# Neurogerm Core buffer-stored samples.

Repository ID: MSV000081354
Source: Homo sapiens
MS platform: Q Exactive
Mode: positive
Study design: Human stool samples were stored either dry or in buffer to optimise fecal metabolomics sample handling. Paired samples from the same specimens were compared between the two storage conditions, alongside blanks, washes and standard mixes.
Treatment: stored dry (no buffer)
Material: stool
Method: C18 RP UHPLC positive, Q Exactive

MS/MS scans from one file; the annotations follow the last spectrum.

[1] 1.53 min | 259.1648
69.0702 <9.1> "C5H9+"
83.0492 <13.5> "C5H7O+"
84.0809 <19.2> "C5H10N+"
86.0601 <45.0> "C4H8NO+"
86.0965 <100.0> "C5H12N+"
95.0857 <23.5> "C7H11+"
99.0997 <9.6>
100.0394 <11.3> "C4H6NO2+"
112.0757 <9.1> "C6H10NO+"
142.0865 <18.4> "C7H12NO2+"
142.1226 <81.8> "C8H16NO+"
159.1493 <14.6> "C8H19N2O+"
166.0865 <14.4> "C9H12NO2+ (loss of C3H11NO2)"
168.1019 <28.9> "C9H14NO2+ (loss of C3H9NO2)"
175.0391 <10.5>
185.1285 <74.4> "C9H17N2O2+ (loss of C3H6O2)"
186.0221 <10.1>
186.1127 <11.4> "C9H16NO3+ (loss of C3H7NO)"
224.1650 <14.8>
226.1078 <6.2>
241.1548 <86.8> "C12H21N2O3+ (loss of H2O)"
242.1761 <18.5>
[2] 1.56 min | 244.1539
70.0654 <2.4>
84.0809 <14.4> "C5H10N+"
86.0965 <21.9> "C5H12N+"
90.0550 <2.4>
95.0854 <6.3> "C7H11+"
102.0912 <2.8>
119.0855 <3.2>
120.0808 <2.4>
129.1022 <2.7>
131.0491 <2.7>
137.0965 <3.6>
149.0594 <3.5>
149.1072 <4.7>
180.1042 <5.0>
180.1382 <100.0> "C11H18NO+ (loss of CH2O2 + H2O)"
181.1414 <4.5>
198.1485 <5.0> "C11H20NO2+ (loss of CH2O2)"
214.0862 <5.4>
226.1434 <6.2> "C12H20NO3+ (loss of H2O)"
229.1097 <32.0>
230.1125 <2.2>
244.1546 <49.6> "C12H22NO4+ precursor"
[3] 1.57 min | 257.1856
70.0654 <3.5>
84.0808 <3.8>
86.0964 <4.6> "C5H12N+"
98.0964 <100.0> "C6H12N+"
99.0998 <4.2>
166.0864 <3.3>
257.1860 <39.4> "C13H25N2O3+ precursor"
[4] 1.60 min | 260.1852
69.0700 <12.2> "C5H9+"
83.0493 <24.9> "C5H7O+"
84.0808 <28.7> "C5H10N+"
86.0601 <75.4> "C4H8NO+"
86.0965 <100.0> "C5H12N+"
93.0698 <9.9> "C7H9+"
95.0855 <68.7> "C7H11+"
112.0759 <23.0> "C6H10NO+"
124.0757 <22.8> "C7H10NO+"
141.0659 <11.8>
141.1030 <11.6>
142.0865 <83.5> "C7H12NO2+"
142.1226 <96.2> "C8H16NO+"
159.1488 <14.4>
166.0867 <26.7>
168.1020 <54.0>
185.1284 <69.2>
201.1227 <11.6>
224.1639 <45.8> "C13H22NO2+ (loss of 2 H2O)"
241.1546 <86.8>
242.1558 <10.1>
242.1761 <25.5> "C13H24NO3+ (loss of H2O)"
[5] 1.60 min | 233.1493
60.0448 <26.9> "C2H6NO+"
74.0598 <4.0> "C3H8NO+"
79.0407 <4.4>
84.0812 <14.2> "C5H10N+"
84.9601 <16.6>
86.0965 <53.7> "C5H12N+"
102.9706 <3.8>
104.0705 <23.6> "C4H10NO2+"
114.0663 <5.1>
146.1176 <100.0> "C7H16NO2+ (loss of C3H5NO2)"
147.9660 <4.5>
158.9274 <4.8>
173.1287 <41.1> "C8H17N2O2+ (loss of C2H4O2)"
176.9376 <8.1>
192.0993 <7.0>
196.1314 <5.0>
210.9496 <16.2>
233.1485 <5.3> "C10H21N2O4+ precursor"
[6] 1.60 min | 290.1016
64.9776 <1.1>
70.0654 <4.5> "C4H8N+"
81.0335 <1.6> "C5H5O+"
84.0807 <5.5> "C5H10N+"
86.0963 <6.7>
105.9122 <1.2>
108.0442 <10.3> "C6H6NO+"
109.0522 <2.2>
116.0705 <2.4> "C5H10NO2+"
126.0548 <6.8> "C6H8NO2+"
129.1021 <1.4>
143.1178 <2.1>
144.1211 <2.1>
165.0549 <8.6> "C9H9O3+"
194.1346 <1.3>
198.0543 <1.5> "C12H8NO2+ (loss of C3H8O3)"
230.0810 <12.6> "C13H12NO3+ (loss of C2H4O2)"
244.1323 <1.6>
267.8826 <4.5>
272.0915 <36.1> "C15H14NO4+ (loss of H2O)"
284.0342 <1.3>
290.1016 <100.0> "C15H16NO5+ precursor"
[7] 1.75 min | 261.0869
57.0704 <53.9>
70.0655 <17.2> "C4H8N+"
81.0335 <32.1> "C5H5O+"
84.0808 <33.3>
86.0963 <52.7>
120.0812 <15.3> "C8H10N+"
145.0760 <18.5> "C9H9N2+"
146.1180 <10.8>
149.0235 <44.3> "C8H5O3+"
167.0451 <13.1> "C7H7N2O3+ (loss of C6H6O)"
170.0604 <55.4> "C11H8NO+ (loss of C2H5NO3)"
176.0699 <10.1> "C10H10NO2+ (loss of C3H3NO2)"
188.0710 <100.0> "C11H10NO2+ (loss of C2H3NO2)"
201.0659 <31.7> "C11H9N2O2+ (loss of C2H4O2)"
201.1238 <15.1>
216.1012 <12.2>
219.0653 <10.5> "C12H11O4+ (loss of CH2N2)"
219.1735 <10.5>
237.9086 <31.5>
243.0759 <35.3> "C13H11N2O3+ (loss of H2O)"
254.8960 <9.6>
261.0896 <11.6> "C13H13N2O4+ precursor"
[8] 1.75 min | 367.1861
70.0655 <6.7> "C4H8N+"
72.0812 <7.5> "C4H10N+"
84.0442 <4.0>
84.0809 <100.0> "C5H10N+"
86.0966 <16.8> "C5H12N+"
90.9769 <5.0>
110.0720 <5.0>
120.0808 <22.1> "C8H10N+"
137.0596 <4.7> "C8H9O2+"
140.0685 <4.5>
168.8397 <4.0>
199.1554 <4.1>
219.1485 <6.4> "C13H19N2O+"
303.1683 <9.6>
321.1815 <28.2> "C17H25N2O4+ (loss of CH2O2)"
350.1272 <5.4>
[9] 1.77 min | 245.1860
70.0654 <4.9> "C4H8N+"
84.0810 <3.0> "C5H10N+"
86.0965 <100.0> "C5H12N+"
87.1000 <2.3>
120.0810 <4.9> "C8H10N+"
132.1021 <5.7> "C6H14NO2+"
199.1811 <3.5> "C11H23N2O+ (loss of CH2O2)"
245.1857 <5.3> "C12H25N2O3+ precursor"
[10] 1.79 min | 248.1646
58.0656 <37.7> "C3H8N+"
70.0653 <11.1> "C4H8N+"
81.0337 <5.5> "C5H5O+"
84.0807 <16.7> "C5H10N+"
86.0965 <14.8> "C5H12N+"
110.0708 <3.5>
117.0427 <3.2>
129.1011 <2.7>
130.0412 <6.7> "C9H6O+•"
184.0961 <4.6>
189.0542 <4.3>
224.9271 <11.3>
230.0811 <5.3>
231.1129 <3.6>
248.1645 <100.0> "C15H22NO2+ precursor"
[11] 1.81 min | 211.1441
70.0655 <3.7>
81.0337 <33.7> "C5H5O+"
82.0370 <6.4>
84.0446 <5.6> "C4H6NO+"
84.0810 <3.4>
95.0855 <4.9> "C7H11+"
114.0552 <16.8> "C5H8NO2+ (loss of C6H11N)"
142.0504 <15.5>
142.0609 <2.1>
143.0533 <4.1>
149.0602 <4.6>
154.1225 <7.2> "C9H16NO+ (loss of C2H3NO)"
156.1154 <3.4>
165.0658 <3.5>
165.1024 <5.4> "C9H13N2O+ (loss of C2H6O)"
165.1301 <3.4>
166.0862 <3.7>
193.0497 <5.3>
194.1176 <100.0> "C11H16NO2+ (loss of NH3)"
195.1207 <5.7>
211.1438 <17.1> "C11H19N2O2+ precursor"
[12] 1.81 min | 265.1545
55.0547 <4.2> "C4H7+"
72.0811 <100.0> "C4H10N+ valine immonium"
73.0844 <2.7>
80.0497 <3.6>
84.0809 <4.7> "C5H10N+"
86.0965 <5.4> "C5H12N+"
120.0809 <11.4> "C8H10N+ phenylalanine immonium"
166.0862 <13.4> "C9H12NO2+ (piece *NC(Cc1ccccc1)C(=O)O)"
220.0972 <2.7>
248.0927 <2.7>
265.1546 <13.1> "C14H21N2O3+ precursor"
[13] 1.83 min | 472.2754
71.0494 <13.4> "C4H7O+"
75.0444 <7.5> "C3H7O2+"
81.0337 <14.7> "C5H5O+"
87.0440 <4.7> "C4H7O2+"
95.0491 <7.8> "C6H7O+"
97.0284 <83.9> "C5H5O2+"
99.0440 <12.4> "C5H7O2+"
101.0593 <6.5> "C5H9O2+"
109.0283 <3.9>
111.0440 <41.9> "C6H7O2+"
113.0595 <13.1> "C6H9O2+"
115.0390 <5.9> "C5H7O3+"
125.0598 <4.8> "C7H9O2+"
127.0753 <9.9> "C7H11O2+"
141.0546 <25.9> "C7H9O3+"
155.0703 <71.8> "C8H11O3+"
156.0740 <2.3>
173.0809 <100.0> "C8H13O4+"
174.0840 <5.9>
187.0965 <27.4> "C9H15O4+"
205.1070 <27.0> "C9H17O5+"
472.2752 <4.5> "C20H42NO11+ precursor"
[14] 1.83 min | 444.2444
70.0653 <3.8>
71.0495 <10.8> "C4H7O+"
75.0443 <8.7> "C3H7O2+"
81.0336 <11.8> "C5H5O+"
86.0964 <10.4>
87.0440 <4.7> "C4H7O2+"
89.0598 <2.2>
95.0491 <11.2> "C6H7O+"
97.0284 <79.6> "C5H5O2+"
99.0441 <18.8> "C5H7O2+"
101.0598 <7.9> "C5H9O2+"
109.0285 <5.1> "C6H5O2+"
111.0441 <36.2> "C6H7O2+"
113.0597 <15.2> "C6H9O2+"
115.0392 <7.5> "C5H7O3+"
125.0597 <5.5> "C7H9O2+"
127.0754 <9.7> "C7H11O2+"
141.0546 <22.3> "C7H9O3+"
155.0703 <100.0> "C8H11O3+"
173.0810 <96.6> "C8H13O4+"
187.0967 <15.3> "C9H15O4+"
205.1071 <32.9> "C9H17O5+"
[15] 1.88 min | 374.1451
70.0655 <29.4>
72.0809 <7.8>
83.0492 <15.3> "C5H7O+"
84.0444 <13.8>
84.0808 <27.9>
86.0964 <28.8>
95.0491 <7.9> "C6H7O+"
111.0437 <29.8> "C6H7O2+"
116.0705 <21.5>
123.0438 <19.6> "C7H7O2+"
129.0544 <17.7> "C6H9O3+"
139.0391 <35.7> "C7H7O3+"
157.0497 <27.4> "C7H9O4+"
165.0548 <46.9> "C9H9O3+"
175.0597 <13.4> "C7H11O5+"
176.0929 <14.2>
288.0850 <100.0> "C12H16O8+•"
303.0863 <36.7> "C16H15O6+ (loss of H9NO3)"
314.0640 <7.9>
321.0969 <7.4> "C16H17O7+ (loss of 2 H2O + NH3)"
339.1074 <37.0> "C16H19O8+ (loss of H2O + NH3)"
357.1164 <16.3> "C16H21O9+ (loss of NH3)"
[16] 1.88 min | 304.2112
70.0654 <26.8> "C4H8N+"
72.0811 <15.5> "C4H10N+"
84.0810 <68.7> "C5H10N+"
86.0601 <100.0> "C4H8NO+"
86.0967 <33.9> "C5H12N+"
95.0855 <28.0> "C7H11+"
101.0597 <14.8> "C5H9O2+"
109.1011 <46.0> "C8H13+"
112.0757 <36.9> "C6H10NO+"
116.0706 <11.8> "C5H10NO2+"
120.0808 <12.7> "C8H10N+"
124.0759 <25.6> "C7H10NO+"
142.0862 <58.9> "C7H12NO2+"
144.1021 <76.6> "C7H14NO2+"
147.1165 <51.4> "C11H15+"
165.1274 <38.1> "C11H17O+"
212.1279 <51.8>
268.1899 <51.8> "C15H26NO3+ (loss of 2 H2O)"
275.1157 <32.7>
285.1890 <32.9>
286.1061 <13.0>
286.2002 <81.6> "C15H28NO4+ (loss of H2O)"
[17] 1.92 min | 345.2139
70.0654 <12.9> "C4H8N+"
72.0811 <63.6> "C4H10N+"
84.0810 <13.0> "C5H10N+"
86.0965 <76.3> "C5H12N+"
87.0554 <9.0> "C3H7N2O+"
88.0395 <6.4> "C3H6NO2+"
116.0705 <7.2> "C5H10NO2+"
118.0863 <8.4> "C5H12NO2+"
127.0866 <16.6> "C6H11N2O+"
137.0599 <12.4> "C8H9O2+"
141.1024 <32.3> "C7H13N2O+"
155.1176 <13.8> "C8H15N2O+"
169.0969 <20.3> "C8H13N2O2+"
183.1128 <22.7> "C9H15N2O2+"
186.1241 <100.0> "C8H16N3O2+"
200.1394 <64.9> "C9H18N3O2+"
201.1236 <52.1> "C9H17N2O3+"
214.1188 <23.0> "C9H16N3O3+"
228.1345 <14.0> "C10H18N3O3+"
229.1183 <8.4> "C10H17N2O4+"
250.1437 <18.1> "C14H20NO3+ (loss of CH9N3O2)"
311.1590 <6.4>
[18] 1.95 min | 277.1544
70.0653 <5.4> "C4H8N+"
84.0446 <1.5>
84.0810 <8.1> "C5H10N+"
86.0966 <12.4> "C5H12N+"
93.0698 <6.4> "C7H9+"
95.0855 <25.4> "C7H11+"
109.1012 <3.5> "C8H13+"
118.0683 <3.6>
119.0855 <14.3> "C9H11+"
120.0806 <3.6> "C8H10N+"
123.0552 <66.8> "C6H7N2O+"
129.1024 <5.8> "C6H13N2O+"
130.0650 <1.5>
136.0756 <6.2> "C8H10NO+"
137.0961 <9.7> "C9H13O+"
155.1068 <5.7> "C9H15O2+"
175.0752 <1.9>
213.9224 <4.2>
232.0970 <1.6>
235.1697 <4.2>
244.1543 <3.5>
277.1543 <100.0> "C15H21N2O3+ precursor"
[19] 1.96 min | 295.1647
70.0655 <9.1> "C4H8N+"
72.0811 <20.5> "C4H10N+"
81.0337 <5.9> "C5H5O+"
84.0809 <14.5> "C5H10N+"
86.0966 <21.8> "C5H12N+"
96.0444 <53.6> "C5H6NO+"
98.0600 <3.9> "C5H8NO+"
110.0712 <7.4>
116.0707 <20.3> "C5H10NO2+"
118.0862 <3.7> "C5H12NO2+"
120.0811 <6.8> "C8H10N+"
129.1027 <2.8> "C6H13N2O+"
130.0857 <2.8> "C6H12NO2+"
136.0756 <20.7> "C8H10NO+"
139.0390 <3.4> "C7H7O3+"
150.0919 <3.8> "C9H12NO+"
163.0390 <2.7> "C9H7O3+"
203.0710 <3.6> "C12H11O3+ (loss of C3H12N2O)"
231.0649 <2.9>
249.1605 <8.0> "C14H21N2O2+ (loss of CH2O2)"
278.1013 <3.9>
295.1649 <100.0> "C15H23N2O4+ precursor"
[20] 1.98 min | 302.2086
70.0655 <11.1> "C4H8N+"
72.0811 <63.0> "C4H10N+"
84.0809 <11.7> "C5H10N+"
86.0966 <20.3> "C5H12N+"
95.0491 <9.2> "C6H7O+"
95.0853 <2.1>
132.1018 <7.8> "C6H14NO2+"
143.1180 <100.0> "C7H15N2O+"
144.1210 <2.0>
154.1225 <5.2> "C9H16NO+"
166.1233 <11.3> "C10H16NO+"
171.1129 <33.4> "C8H15N2O2+"
187.1073 <4.2> "C8H15N2O3+"
188.0707 <3.6>
206.0811 <5.7>
248.1641 <2.0>
256.0685 <3.9>
266.1745 <2.2>
284.1855 <33.4>
285.1880 <3.7>
[21] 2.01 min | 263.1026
70.0654 <7.5> "C4H8N+"
72.0810 <7.4> "C4H10N+"
81.0336 <2.6>
84.0809 <4.7> "C5H10N+"
86.0965 <3.1>
104.0526 <3.0>
116.0706 <22.9> "C5H10NO2+"
120.0807 <20.4> "C8H10N+"
130.0651 <10.4> "C9H8N+"
157.0761 <100.0> "C10H9N2+"
158.0602 <12.5> "C10H8NO+"
158.0796 <7.0>
164.0741 <7.1>
175.0866 <51.9> "C10H11N2O+ (loss of C3H4O3)"
203.0817 <23.9> "C11H11N2O2+ (loss of C2H4O2)"
217.0979 <7.8> "C12H13N2O2+ (loss of CH2O2)"
221.0920 <25.9> "C11H13N2O3+ (loss of C2H2O)"
245.0924 <10.0> "C13H13N2O3+ (loss of H2O)"
263.1038 <5.1> "C13H15N2O4+ precursor"
[22] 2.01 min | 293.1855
69.0701 <3.2> "C5H9+"
70.0655 <17.6> "C4H8N+"
72.0810 <20.5> "C4H10N+"
80.0497 <15.5> "C5H6N+"
84.0809 <28.4> "C5H10N+"
86.0964 <27.0> "C5H12N+"
110.0716 <3.1>
116.0709 <8.8> "C5H10NO2+"
118.0868 <2.7> "C5H12NO2+"
120.0811 <12.8> "C8H10N+"
129.1022 <3.8> "C6H13N2O+"
136.0753 <16.6> "C8H10NO+"
151.0878 <2.9>
162.0919 <3.0> "C10H12NO+"
165.1965 <2.7>
180.1016 <23.4> "C10H14NO2+"
193.8741 <2.6>
247.1427 <4.9>
247.1799 <11.3> "C15H23N2O+ (loss of CH2O2)"
248.0911 <4.0>
249.1600 <4.5> "C14H21N2O2+ (loss of C2H4O)"
293.1859 <100.0> "C16H25N2O3+ precursor"
[23] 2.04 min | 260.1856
57.0704 <17.0> "C4H9+"
70.0652 <20.2> "C4H8N+"
81.0333 <8.0> "C5H5O+"
84.0810 <43.0> "C5H10N+"
86.0963 <20.1> "C5H12N+"
116.0707 <7.3> "C5H10NO2+"
120.0806 <19.3> "C8H10N+"
134.1378 <4.7>
136.0771 <4.6>
138.1281 <10.0> "C9H16N+"
153.0536 <4.6>
154.1219 <7.9> "C9H16NO+"
166.1225 <55.7> "C10H16NO+ (loss of C3H10O3)"
184.1331 <100.0> "C10H18NO2+ (loss of C3H8O2)"
198.1482 <20.2> "C11H20NO2+ (loss of C2H6O2)"
210.1482 <7.9> "C12H20NO2+ (loss of CH6O2)"
214.1078 <7.8>
224.1638 <7.1> "C13H22NO2+ (loss of 2 H2O)"
237.9078 <10.2>
242.0801 <6.4>
242.1755 <9.2> "C13H24NO3+ (loss of H2O)"
260.1888 <50.3> "C13H26NO4+ precursor"
[24] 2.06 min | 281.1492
70.0655 <28.3> "C4H8N+"
72.0808 <13.3> "C4H10N+"
81.0336 <6.0> "C5H5O+"
84.0446 <4.6> "C4H6NO+"
84.0809 <39.5> "C5H10N+"
86.0966 <43.6> "C5H12N+"
96.0444 <39.6> "C5H6NO+"
110.0599 <7.0> "C6H8NO+"
110.0711 <5.2>
112.1117 <4.5> "C7H14N+"
116.0707 <5.6> "C5H10NO2+"
120.0805 <8.9> "C8H10N+"
124.0992 <7.9>
130.0869 <4.6> "C6H12NO2+"
136.0755 <18.8> "C8H10NO+"
158.1172 <8.4> "C8H16NO2+"
235.0953 <6.8> "C13H15O4+ (loss of CH6N2)"
235.1442 <20.2> "C13H19N2O2+ (loss of CH2O2)"
246.1105 <4.7>
263.0927 <17.5>
264.1351 <4.7>
281.1498 <100.0> "C14H21N2O4+ precursor"
[25] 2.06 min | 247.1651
56.0499 <4.0> "C3H6N+"
70.0654 <11.4> "C4H8N+"
72.0811 <3.3> "C4H10N+"
74.0602 <49.9> "C3H8NO+"
81.0338 <4.2> "C5H5O+"
84.0445 <8.5> "C4H6NO+"
84.0809 <19.6> "C5H10N+"
86.0965 <68.3> "C5H12N+"
87.0999 <11.9>
116.0704 <2.5> "C5H10NO2+"
120.0810 <5.6> "C8H10N+"
124.0863 <3.3>
130.0414 <2.9>
137.0726 <2.5>
146.1174 <100.0> "C7H16NO2+"
152.0714 <3.1>
187.0970 <3.2>
187.1440 <31.0> "C9H19N2O2+ (loss of C2H4O2)"
202.0863 <3.5>
224.9282 <3.4>
228.0659 <3.0>
229.1550 <2.8> "C11H21N2O3+ (loss of H2O)"

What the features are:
1 (259.1648): C12H23N2O4+; most likely C12H22N2O4 as [M+H]+. No structure assigned. Likely class: Carboxylic acids and derivatives.
Ranked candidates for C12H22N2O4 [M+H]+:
CCC(=O)NCCCCCNC(=O)CCC(=O)O (in silico): 0.22
other: 0.78
2 (244.1539): Composition C12H22NO4+; not identified further. Likely class: Carboxylic acids and derivatives.
3 (257.1856): C13H25N2O3+; most likely C13H24N2O3 as [M+H]+. No structure assigned. Likely class: Carboxylic acids and derivatives. (p = 0.98)
4 (260.1852): Composition C13H26NO4+; not identified further.
5 (233.1493): C10H21N2O4+; most likely C10H20N2O4 as [M+H]+. No structure assigned.
Ranked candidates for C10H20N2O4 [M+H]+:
CCC(C)C(NC(=O)C(N)CO)C(=O)OC (in silico): 0.12
other: 0.88
6 (290.1016): Composition C15H16NO5+; not identified further.
7 (261.0869): C13H13N2O4+; most likely C13H12N2O4 as [M+H]+. No structure assigned. (p = 0.76).
Ranked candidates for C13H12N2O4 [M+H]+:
O=C(O)C1Cc2c([nH]c3ccccc23)C(C(=O)O)N1: 0.32
other: 0.68
8 (367.1861): Formula C18H26N2O6 ([M+H]+), rings plus double bonds: 7. No structure assigned.
9 (245.1860): Level 2: Leucylleucine | C12H24N2O3 | [M+H]+ | CC(C)CC(N)C(=O)NC(CC(C)C)C(=O)O Could also be H-Leu-Ile-OH (CCC(C)C(NC(=O)C(N)CC(C)C)C(=O)O). (Organic acids and derivatives / Carboxylic acids and derivatives)
10 (248.1646): Composition C15H22NO2+; not identified further.
11 (211.1441): C11H19N2O2+; most likely C11H18N2O2 as [M+H]+. No structure assigned. (p = 0.74)
12 (265.1545): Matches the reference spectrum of Valylphenylalanine. Formula C14H20N2O3, ion [M+H]+, structure CC(C)C(N)C(=O)NC(Cc1ccccc1)C(=O)O.
13 (472.2754): Composition C20H42NO11+; not identified further. Likely class: Organooxygen compounds. (p = 0.96)
14 (444.2444): C18H38NO11+; most likely C18H34O11 as [M+NH4]+. No structure assigned. Likely class: Organooxygen compounds.
Ranked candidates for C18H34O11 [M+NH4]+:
COCC1OC(OC2C(COC)OC(O)C(OC)C2OC)C(OC)C(OC)C1O: 0.27
COCC1OC(OC2C(CO)OC(O)C(OC)C2OC)C(OC)C(OC)C1OC: 0.06
other: 0.67
15 (374.1451): Composition C16H24NO9+; not identified further. Likely class: Organooxygen compounds.
16 (304.2112): Tentative composition C15H30NO5+.
17 (345.2139): C15H29N4O5+; most likely C15H28N4O5 as [M+H]+. No structure assigned. (p = 0.99)
18 (277.1544): Composition C15H21N2O3+; not identified further.
19 (295.1647): Composition C15H23N2O4+; not identified further. (p = 0.99)
20 (302.2086): C14H28N3O4+; most likely C14H27N3O4 as [M+H]+. No structure assigned.
Ranked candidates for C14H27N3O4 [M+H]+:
Ala-Val-Ile, CCC(C)C(NC(=O)C(NC(=O)C(C)N)C(C)C)C(=O)O: 0.17
Ala-Val-Leu, CC(C)CC(NC(=O)C(NC(=O)C(C)N)C(C)C)C(=O)O: 0.12
other: 0.71
21 (263.1026): C13H15N2O4+; most likely C13H14N2O4 as [M+H]+. No structure assigned. Likely class: Indoles and derivatives. (p = 0.98).
Ranked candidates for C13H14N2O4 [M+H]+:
CC(=O)N1C(C(=O)O)CC2(O)c3ccccc3NC12: 0.40
2-acetamido-3-(2-oxo-1,3-dihydroindol-3-yl)propanoic acid, CC(=O)NC(CC1C(=O)Nc2ccccc21)C(=O)O: 0.16
other: 0.44
22 (293.1855): Composition C16H25N2O3+; not identified further. Likely class: Carboxylic acids and derivatives. (p = 0.97).
Ranked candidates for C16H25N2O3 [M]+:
CCC(C)C(NC(=O)CCCC[n+]1ccccc1)C(=O)O: 0.18
CC(C)CC(NC(=O)CCCC[n+]1ccccc1)C(=O)O: 0.05
other: 0.77
23 (260.1856): Composition C13H26NO4+; not identified further.
24 (281.1492): C14H21N2O4+; most likely C14H20N2O4 as [M+H]+. No structure assigned.
25 (247.1651): Level 3: related to the [M+H]+ ion of Thr-Ile, CCC(C)C(NC(=O)C(N)C(C)O)C(=O)O, with +CH2 (+14.0157 Da). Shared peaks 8, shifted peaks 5. Ion C11H23N2O4+, neutral C11H22N2O4. Suggests one more CH2 (methylated form or homolog). Treat the relationship as a lead only.
